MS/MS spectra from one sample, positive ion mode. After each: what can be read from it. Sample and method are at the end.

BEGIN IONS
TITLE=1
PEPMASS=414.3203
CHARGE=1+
85.028 81 C4H5O2+
86.029 6
95.086 8 C7H11+
119.084 14 C9H11+
123.082 6
144.101 21 C7H14NO2+
145.048 29 C6H9O4+
147.115 6 C11H15+
209.080 7 C11H13O4+
414.320 100 C23H44NO5+ (precursor)
END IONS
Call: Level 3: CAR 16:1;O | C23H43NO5 | [M+H]+. RT = 5.7 min

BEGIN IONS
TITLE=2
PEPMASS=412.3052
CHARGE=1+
85.028 67 C4H5O2+
95.085 10 C7H11+
99.042 9 C5H7O2+
121.100 15 C9H13+
123.041 11
135.113 10
144.101 13 C7H14NO2+
195.090 12
209.075 9
412.305 100 C23H42NO5+ (precursor)
END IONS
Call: acylcarnitine; CAR 16:2;O; C23H41NO5; [M+H]+. RT = 5.4 min

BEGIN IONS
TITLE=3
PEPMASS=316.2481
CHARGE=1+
85.028 100 C4H5O2+
86.032 5
97.065 4
105.032 13 C7H5O+
123.081 6 C8H11O+
144.100 18 C7H14NO2+
149.058 49 C9H9O2+
150.062 6
257.173 8 C14H25O4+
316.248 35 C17H34NO4+ (precursor)
END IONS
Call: Ion formula C17H34NO4+; adduct and structure open. Class: Fatty Acyls. Estimated probability 1.00. RT = 4.9 min

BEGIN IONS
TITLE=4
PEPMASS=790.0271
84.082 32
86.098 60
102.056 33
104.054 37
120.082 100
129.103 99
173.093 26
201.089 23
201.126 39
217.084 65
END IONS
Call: Unassigned. RT = 4.5 min

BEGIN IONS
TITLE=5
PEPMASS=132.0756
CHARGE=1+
69.045 8 C3H5N2+
72.056 15
84.080 10
87.055 25 C3H7N2O+
87.079 33
88.085 4
90.055 98 C3H8NO2+
114.065 11 C4H8N3O+
119.067 7
132.075 100 C4H10N3O2+ (precursor)
END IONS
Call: [M+H]+ of Creatine (C4H9N3O2); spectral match. CN(CC(=O)O)C(=N)N. Belongs to Carboxylic acids and derivatives. RT = 0.3 min

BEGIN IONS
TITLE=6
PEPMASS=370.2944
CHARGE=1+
85.028 100 C4H5O2+
93.070 5 C7H9+
109.101 5 C8H13+
121.101 7 C9H13+
135.117 9 C10H15+
144.101 24 C7H14NO2+
191.176 7 C14H23+
268.264 12
311.222 11
370.294 52 C21H40NO4+ (precursor)
END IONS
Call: acylcarnitine; CAR 14:1; C21H39NO4; [M+H]+. RT = 5.8 min

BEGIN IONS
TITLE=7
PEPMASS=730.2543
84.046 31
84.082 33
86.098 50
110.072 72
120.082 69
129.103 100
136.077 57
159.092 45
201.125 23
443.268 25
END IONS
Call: Unassigned. RT = 4.6 min

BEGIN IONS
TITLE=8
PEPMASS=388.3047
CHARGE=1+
85.029 100 C4H5O2+
121.101 5 C9H13+
135.114 6
144.101 14 C7H14NO2+
145.049 17 C6H9O4+
146.052 4
169.086 4
204.121 4 C9H18NO4+
311.223 10
388.305 83 C21H42NO5+ (precursor)
END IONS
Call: Level 3: CAR 14:0;O | C21H41NO5 | [M+H]+. RT = 5.5 min

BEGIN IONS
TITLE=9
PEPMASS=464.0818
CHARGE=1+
136.060 7
155.015 14
162.020 15
162.077 10
192.052 8 C5H11N3O3P+
198.021 7
216.033 16
234.051 9
252.071 100
253.075 8
END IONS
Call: Level 3: C14H18N5O11P | [M+H]+ | 2-[[9-[(2S,3S,4R,5R)-3,4-dihydroxy-5-(phosphonooxymethyl)oxolan-2-yl]purin-6-yl]amino]butanedioic acid or isomer | O=C(O)CC(Nc1ncnc2c1ncn2C1OC(COP(=O)(O)O)C(O)C1O)C(=O)O. RT = 0.4 min

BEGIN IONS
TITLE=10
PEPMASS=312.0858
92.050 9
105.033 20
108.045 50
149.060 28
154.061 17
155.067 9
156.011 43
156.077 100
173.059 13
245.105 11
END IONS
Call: No annotation. RT = 4.0 min

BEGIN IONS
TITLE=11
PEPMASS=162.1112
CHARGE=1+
58.066 3
60.080 4 C3H10N+
85.028 41 C4H5O2+
101.059 11 C5H9O2+
102.090 82 C5H12NO+
103.038 65 C4H7O3+
103.094 4
156.973 3
160.132 12
162.111 100 C7H16NO3+ (precursor)
END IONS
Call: Ion formula C7H16NO3+; adduct and structure open. Estimated probability 1.00. RT = 0.2 min

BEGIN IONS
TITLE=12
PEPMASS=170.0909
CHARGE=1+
81.045 14 C4H5N2+
83.062 8
95.060 100 C5H7N2+
96.068 95
97.075 20 C5H9N2+
105.004 6
109.075 38 C6H9N2+
110.079 9
124.086 14
128.059 7
END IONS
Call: Neutral formula C7H11N3O2 ([M+H]+); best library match 3-methylhistidine, SMILES Cn1cncc1CC(N)C(=O)O. The spectrum does not separate it from 1-Methyl-L-histidine (Cn1cnc(CC(N)C(=O)O)c1). RT = 0.2 min

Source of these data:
Species: Rattus sp.
Instrument: maXis
Preparation in this study: C18 reversed-phase UHPLC with Bruker maXis Impact, positive polarity LC-MS/MS.
Extract: dilution 1X
Material: pelvic floor muscle
Study: Rat Pelvic Floor Muscles Test Dataset Upload 2
